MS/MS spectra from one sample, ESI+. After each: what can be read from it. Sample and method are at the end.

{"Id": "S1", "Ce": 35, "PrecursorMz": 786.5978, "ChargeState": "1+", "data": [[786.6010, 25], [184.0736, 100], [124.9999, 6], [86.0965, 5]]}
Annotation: The ion is C44H85NO8P+. Likely class: Glycerophospholipids. Retention time: 3.0 min.
Peak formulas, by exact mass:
86.0965 = C5H12N+
124.9999 = C2H6O4P+
184.0736 = C5H15NO4P+
786.6010 = C44H85NO8P+ precursor

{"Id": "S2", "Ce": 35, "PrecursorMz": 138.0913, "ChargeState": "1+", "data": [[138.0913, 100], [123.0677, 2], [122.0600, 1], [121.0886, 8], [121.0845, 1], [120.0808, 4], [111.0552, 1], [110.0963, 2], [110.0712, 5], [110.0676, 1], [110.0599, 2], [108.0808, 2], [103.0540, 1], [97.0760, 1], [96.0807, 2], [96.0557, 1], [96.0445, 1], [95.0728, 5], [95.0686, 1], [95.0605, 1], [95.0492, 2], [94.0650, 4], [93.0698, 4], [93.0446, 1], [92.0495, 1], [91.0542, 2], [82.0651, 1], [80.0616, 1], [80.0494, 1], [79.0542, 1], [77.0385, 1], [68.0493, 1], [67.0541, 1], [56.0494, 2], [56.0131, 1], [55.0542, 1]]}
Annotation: The ion is C8H12NO+. Retention time: 3.3 min.
Peak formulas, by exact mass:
55.0542 = C4H7+ loss of C4H5NO
56.0131 = C2H2NO+ loss of C6H10
56.0494 = C3H6N+ loss of C5H6O
67.0541 = C5H7+ loss of C3H5NO
68.0493 = C4H6N+ loss of C4H6O
77.0385 = C6H5+ loss of C2H7NO
79.0542 = C6H7+ loss of C2H5NO
80.0494 = C5H6N+ loss of C3H6O
82.0651 = C5H8N+ loss of C3H4O
91.0542 = C7H7+ loss of CH5NO
92.0495 = C6H6N+ loss of C2H6O
93.0698 = C7H9+ loss of CH3NO
94.0650 = C6H8N+ loss of C2H4O
95.0492 = C6H7O+ loss of C2H5N
96.0445 = C5H6NO+ loss of C3H6
96.0807 = C6H10N+ loss of C2H2O
103.0540 = C8H7+ loss of H2O + NH3
108.0808 = C7H10N+ loss of CH2O
110.0599 = C6H8NO+ loss of C2H4
110.0963 = C7H12N+ loss of CO
120.0808 = C8H10N+ loss of H2O
121.0886 = C8H11N+•
122.0600 = C7H8NO+ loss of CH4
123.0677 = C7H9NO+•
138.0913 = C8H12NO+ precursor
Structure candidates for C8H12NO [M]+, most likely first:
0.09 1-hydroxy-3,4,5-trimethylpyridin-1-ium, Cc1c[n+](O)cc(C)c1C
0.08 1-hydroxy-2,4,5-trimethylpyridin-1-ium, Cc1cc(C)[n+](O)cc1C
0.83 other

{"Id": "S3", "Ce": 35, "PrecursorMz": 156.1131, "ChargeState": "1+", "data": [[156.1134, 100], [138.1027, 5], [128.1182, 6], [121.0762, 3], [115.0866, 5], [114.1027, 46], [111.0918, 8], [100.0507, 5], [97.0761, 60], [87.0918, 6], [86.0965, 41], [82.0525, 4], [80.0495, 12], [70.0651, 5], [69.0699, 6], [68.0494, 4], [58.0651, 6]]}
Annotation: C7H14N3O+; most likely C7H13N3O as [M+H]+. No structure assigned. Retention time: 3.4 min.
Peak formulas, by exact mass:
58.0651 = C3H8N+ loss of C4H6N2O
68.0494 = C4H6N+ loss of C3H8N2O
69.0699 = C5H9+ loss of C2H5N3O
70.0651 = C4H8N+ loss of C3H6N2O
80.0495 = C5H6N+ loss of C2H8N2O
86.0965 = C5H12N+ loss of C2H2N2O
87.0918 = C4H11N2+ loss of C3H3NO
97.0761 = C5H9N2+ loss of C2H5NO
100.0507 = C3H6N3O+ loss of C4H8
111.0918 = C6H11N2+ loss of CH3NO
114.1027 = C5H12N3+ loss of C2H2O
115.0866 = C5H11N2O+ loss of C2H3N
121.0762 = C7H9N2+ loss of H2O + NH3
128.1182 = C6H14N3+ loss of CO
138.1027 = C7H12N3+ loss of H2O
156.1134 = C7H14N3O+ precursor

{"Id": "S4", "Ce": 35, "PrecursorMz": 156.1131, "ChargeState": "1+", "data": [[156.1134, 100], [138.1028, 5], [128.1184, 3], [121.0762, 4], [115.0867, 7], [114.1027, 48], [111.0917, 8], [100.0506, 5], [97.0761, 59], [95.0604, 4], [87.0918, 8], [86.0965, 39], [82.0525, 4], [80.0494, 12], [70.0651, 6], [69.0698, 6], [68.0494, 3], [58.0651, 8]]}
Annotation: The ion is C7H14N3O+. Retention time: 3.9 min.
Peak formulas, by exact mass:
58.0651 = C3H8N+ loss of C4H6N2O
68.0494 = C4H6N+ loss of C3H8N2O
69.0698 = C5H9+ loss of C2H5N3O
70.0651 = C4H8N+ loss of C3H6N2O
80.0494 = C5H6N+ loss of C2H8N2O
86.0965 = C5H12N+ loss of C2H2N2O
87.0918 = C4H11N2+ loss of C3H3NO
95.0604 = C5H7N2+ loss of C2H7NO
97.0761 = C5H9N2+ loss of C2H5NO
100.0506 = C3H6N3O+ loss of C4H8
111.0917 = C6H11N2+ loss of CH3NO
114.1027 = C5H12N3+ loss of C2H2O
115.0867 = C5H11N2O+ loss of C2H3N
121.0762 = C7H9N2+ loss of H2O + NH3
128.1184 = C6H14N3+ loss of CO
138.1028 = C7H12N3+ loss of H2O
156.1134 = C7H14N3O+ precursor

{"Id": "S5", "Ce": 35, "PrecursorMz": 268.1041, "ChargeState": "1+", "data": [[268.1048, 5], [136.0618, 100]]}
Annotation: The ion is C10H14N5O4+. Retention time: 4.0 min.
Peak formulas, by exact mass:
136.0618 = C5H6N5+
268.1048 = C10H14N5O4+ precursor
Structure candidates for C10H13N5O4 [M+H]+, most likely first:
0.15 2-(hydroxymethyl)-5-(2-imino-1H-purin-9-yl)oxolane-3,4-diol, N=c1nc2c(c[nH]1)ncn2C1OC(CO)C(O)C1O
0.09 Adenosine, Nc1ncnc2c1ncn2C1OC(CO)C(O)C1O
0.08 2-(6-aminopurin-9-yl)-5-methoxyoxolane-3,4-diol, COC1OC(n2cnc3c(N)ncnc32)C(O)C1O
0.68 other

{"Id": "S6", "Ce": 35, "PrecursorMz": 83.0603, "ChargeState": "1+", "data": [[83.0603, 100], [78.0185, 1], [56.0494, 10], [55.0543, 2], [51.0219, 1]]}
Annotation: The ion is C4H7N2+. Possibly formed in the source. Retention time: 4.3 min.
Peak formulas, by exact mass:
56.0494 = C3H6N+ loss of HCN
83.0603 = C4H7N2+ precursor

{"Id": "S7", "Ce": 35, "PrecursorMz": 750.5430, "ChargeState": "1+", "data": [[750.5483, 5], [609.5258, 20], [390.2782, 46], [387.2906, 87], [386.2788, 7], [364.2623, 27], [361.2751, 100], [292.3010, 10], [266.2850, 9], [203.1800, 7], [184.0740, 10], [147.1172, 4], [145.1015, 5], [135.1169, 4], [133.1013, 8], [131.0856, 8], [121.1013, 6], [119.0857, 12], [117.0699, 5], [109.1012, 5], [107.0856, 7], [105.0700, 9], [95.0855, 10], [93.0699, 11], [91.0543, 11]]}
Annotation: The ion is C43H77NO7P+. Likely class: Glycerophospholipids. Retention time: 4.3 min.
Peak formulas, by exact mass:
91.0543 = C7H7+
93.0699 = C7H9+
95.0855 = C7H11+
105.0700 = C8H9+
107.0856 = C8H11+
109.1012 = C8H13+
117.0699 = C9H9+
119.0857 = C9H11+
121.1013 = C9H13+
131.0856 = C10H11+
133.1013 = C10H13+
135.1169 = C10H15+
145.1015 = C11H13+
147.1172 = C11H15+
184.0740 = C5H15NO4P+
203.1800 = C15H23+
266.2850 = C18H36N+
364.2623 = C18H39NO4P+
387.2906 = C25H39O3+
390.2782 = C27H36NO+
609.5258 = C41H69O3+
750.5483 = C43H77NO7P+ precursor

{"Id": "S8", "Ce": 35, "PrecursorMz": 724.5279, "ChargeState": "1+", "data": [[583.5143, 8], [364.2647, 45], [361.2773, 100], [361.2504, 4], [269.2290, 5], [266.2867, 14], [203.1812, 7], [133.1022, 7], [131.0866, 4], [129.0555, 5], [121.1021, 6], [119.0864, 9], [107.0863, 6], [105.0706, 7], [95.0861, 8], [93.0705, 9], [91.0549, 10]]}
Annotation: [M+H]+ of PE O-36:5, C41H74NO7P. Retention time: 4.3 min.
Peak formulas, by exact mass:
91.0549 = C7H7+
93.0705 = C7H9+
95.0861 = C7H11+
105.0706 = C8H9+
107.0863 = C8H11+
119.0864 = C9H11+
121.1021 = C9H13+
129.0555 = C6H9O3+
133.1022 = C10H13+
361.2504 = C19H38O4P+
361.2773 = C26H35N+•
364.2647 = C25H34NO+

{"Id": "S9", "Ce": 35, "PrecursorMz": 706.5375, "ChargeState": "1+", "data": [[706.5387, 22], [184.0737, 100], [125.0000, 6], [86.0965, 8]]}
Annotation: C38H77NO8P+; most likely C38H76NO8P as [M+H]+. No structure assigned. Likely class: Glycerophospholipids. Retention time: 4.4 min.
Peak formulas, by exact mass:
86.0965 = C5H12N+
125.0000 = C2H6O4P+
184.0737 = C5H15NO4P+
706.5387 = C38H77NO8P+ precursor

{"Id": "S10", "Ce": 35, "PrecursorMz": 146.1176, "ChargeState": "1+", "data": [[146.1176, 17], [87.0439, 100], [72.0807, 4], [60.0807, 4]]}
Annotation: The ion is C7H16NO2+. Retention time: 4.5 min.
Peak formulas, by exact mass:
60.0807 = C3H10N+ loss of C4H6O2
72.0807 = C4H10N+ loss of C3H6O2
87.0439 = C4H7O2+ loss of C3H9N
146.1176 = C7H16NO2+ precursor

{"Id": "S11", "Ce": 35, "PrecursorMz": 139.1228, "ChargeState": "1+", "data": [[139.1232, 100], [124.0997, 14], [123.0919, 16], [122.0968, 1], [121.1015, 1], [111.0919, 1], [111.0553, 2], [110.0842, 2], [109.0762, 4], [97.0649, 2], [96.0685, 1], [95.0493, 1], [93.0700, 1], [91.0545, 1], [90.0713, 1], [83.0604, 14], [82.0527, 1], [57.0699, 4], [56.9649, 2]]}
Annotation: The ion is C8H15N2+. Retention time: 4.6 min.
Peak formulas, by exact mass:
57.0699 = C4H9+ loss of C4H6N2
83.0604 = C4H7N2+ loss of C4H8
93.0700 = C7H9+ loss of CH6N2
109.0762 = C6H9N2+ loss of C2H6
111.0919 = C6H11N2+ loss of C2H4
122.0968 = C8H12N+ loss of NH3
123.0919 = C7H11N2+ loss of CH4
139.1232 = C8H15N2+ precursor

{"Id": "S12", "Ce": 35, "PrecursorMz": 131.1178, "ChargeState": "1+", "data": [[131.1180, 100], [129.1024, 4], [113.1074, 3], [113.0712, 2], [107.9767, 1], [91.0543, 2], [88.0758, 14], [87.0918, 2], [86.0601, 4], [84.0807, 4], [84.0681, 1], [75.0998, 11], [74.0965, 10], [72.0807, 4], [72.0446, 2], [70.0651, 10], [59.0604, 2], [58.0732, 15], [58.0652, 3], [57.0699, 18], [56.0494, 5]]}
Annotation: The ion is C6H15N2O+. Possibly formed in the source. Retention time: 4.6 min.
Peak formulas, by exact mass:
56.0494 = C3H6N+ loss of C3H9NO
57.0699 = C4H9+ loss of C2H6N2O
58.0652 = C3H8N+ loss of C3H7NO
59.0604 = C2H7N2+ loss of C4H8O
70.0651 = C4H8N+ loss of C2H7NO
72.0446 = C3H6NO+ loss of C3H9N
72.0807 = C4H10N+ loss of C2H5NO
74.0965 = C4H12N+ loss of C2H3NO
84.0807 = C5H10N+ loss of CH5NO
86.0601 = C4H8NO+ loss of C2H7N
87.0918 = C4H11N2+ loss of C2H4O
88.0758 = C4H10NO+ loss of C2H5N
113.1074 = C6H13N2+ loss of H2O
131.1180 = C6H15N2O+ precursor

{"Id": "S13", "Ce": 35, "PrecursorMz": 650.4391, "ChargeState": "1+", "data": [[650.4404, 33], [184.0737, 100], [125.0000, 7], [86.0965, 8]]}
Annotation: [M]+ of PC 25:1;O, C33H65NO9P. Retention time: 4.6 min.
Peak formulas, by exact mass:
86.0965 = C5H12N+
125.0000 = C2H6O4P+
184.0737 = C5H15NO4P+
650.4404 = C33H65NO9P+ precursor

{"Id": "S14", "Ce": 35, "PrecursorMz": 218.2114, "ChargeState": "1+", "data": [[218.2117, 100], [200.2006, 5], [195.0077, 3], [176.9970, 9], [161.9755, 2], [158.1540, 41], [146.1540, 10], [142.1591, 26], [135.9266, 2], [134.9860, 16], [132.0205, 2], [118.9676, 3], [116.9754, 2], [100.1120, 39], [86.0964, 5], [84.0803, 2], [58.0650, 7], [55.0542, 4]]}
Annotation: The ion is C12H28NO2+. Retention time: 4.6 min.
Peak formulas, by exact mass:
55.0542 = C4H7+
58.0650 = C3H8N+
84.0803 = C5H10N+
86.0964 = C5H12N+
100.1120 = C6H14N+
142.1591 = C9H20N+ loss of C3H8O2
146.1540 = C8H20NO+ loss of C4H8O
158.1540 = C9H20NO+ loss of C3H8O
200.2006 = C12H26NO+ loss of H2O
218.2117 = C12H28NO2+ precursor

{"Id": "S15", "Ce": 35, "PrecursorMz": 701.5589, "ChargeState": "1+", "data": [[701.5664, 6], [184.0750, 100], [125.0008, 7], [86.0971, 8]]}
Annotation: [M+H]+ of SM 34:2;O2, C39H77N2O6P. Retention time: 4.7 min.
Peak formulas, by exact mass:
86.0971 = C5H12N+
125.0008 = C2H6O4P+
184.0750 = C12H10NO+
701.5664 = C39H78N2O6P+ precursor

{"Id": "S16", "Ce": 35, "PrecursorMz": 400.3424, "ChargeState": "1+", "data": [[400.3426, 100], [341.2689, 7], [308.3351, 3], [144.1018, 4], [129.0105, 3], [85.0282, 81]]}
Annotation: Level 3: CAR 16:0 | C23H45NO4 | [M+H]+. Retention time: 4.7 min.
Peak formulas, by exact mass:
85.0282 = C4H5O2+
144.1018 = C7H14NO2+
341.2689 = C20H37O4+ loss of C3H9N
400.3426 = C23H46NO4+ precursor

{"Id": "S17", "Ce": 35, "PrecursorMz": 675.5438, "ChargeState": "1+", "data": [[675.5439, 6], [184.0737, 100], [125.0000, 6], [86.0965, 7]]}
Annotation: C37H76N2O6P+; most likely C37H75N2O6P as [M+H]+. No structure assigned. Retention time: 4.7 min.
Peak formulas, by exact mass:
86.0965 = C5H12N+
125.0000 = C2H6O4P+
184.0737 = C5H15NO4P+
675.5439 = C37H76N2O6P+ precursor

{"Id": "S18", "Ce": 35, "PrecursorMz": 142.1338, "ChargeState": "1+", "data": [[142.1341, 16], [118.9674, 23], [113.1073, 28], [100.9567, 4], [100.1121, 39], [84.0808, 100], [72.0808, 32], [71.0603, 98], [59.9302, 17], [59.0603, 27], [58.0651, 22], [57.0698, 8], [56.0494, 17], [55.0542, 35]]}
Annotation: The ion is C7H16N3+. Retention time: 4.8 min.
Peak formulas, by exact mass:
55.0542 = C4H7+ loss of C3H9N3
56.0494 = C3H6N+ loss of C4H10N2
57.0698 = C4H9+ loss of C3H7N3
58.0651 = C3H8N+ loss of C4H8N2
59.0603 = C2H7N2+ loss of C5H9N
71.0603 = C3H7N2+ loss of C4H9N
72.0808 = C4H10N+ loss of C3H6N2
84.0808 = C5H10N+ loss of C2H6N2
100.1121 = C6H14N+ loss of CH2N2
113.1073 = C6H13N2+ loss of CH3N
142.1341 = C7H16N3+ precursor

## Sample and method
Species: Homo sapiens
MS platform: Thermo Orbitrap Fusion Lumos Tribrid
Run details: method: HILIC positive mode; clinical group: leukemia; material: pre-infusion CD19 CAR-T cells; outcome: Long term responders; sample source: CAR-T cells
Dataset: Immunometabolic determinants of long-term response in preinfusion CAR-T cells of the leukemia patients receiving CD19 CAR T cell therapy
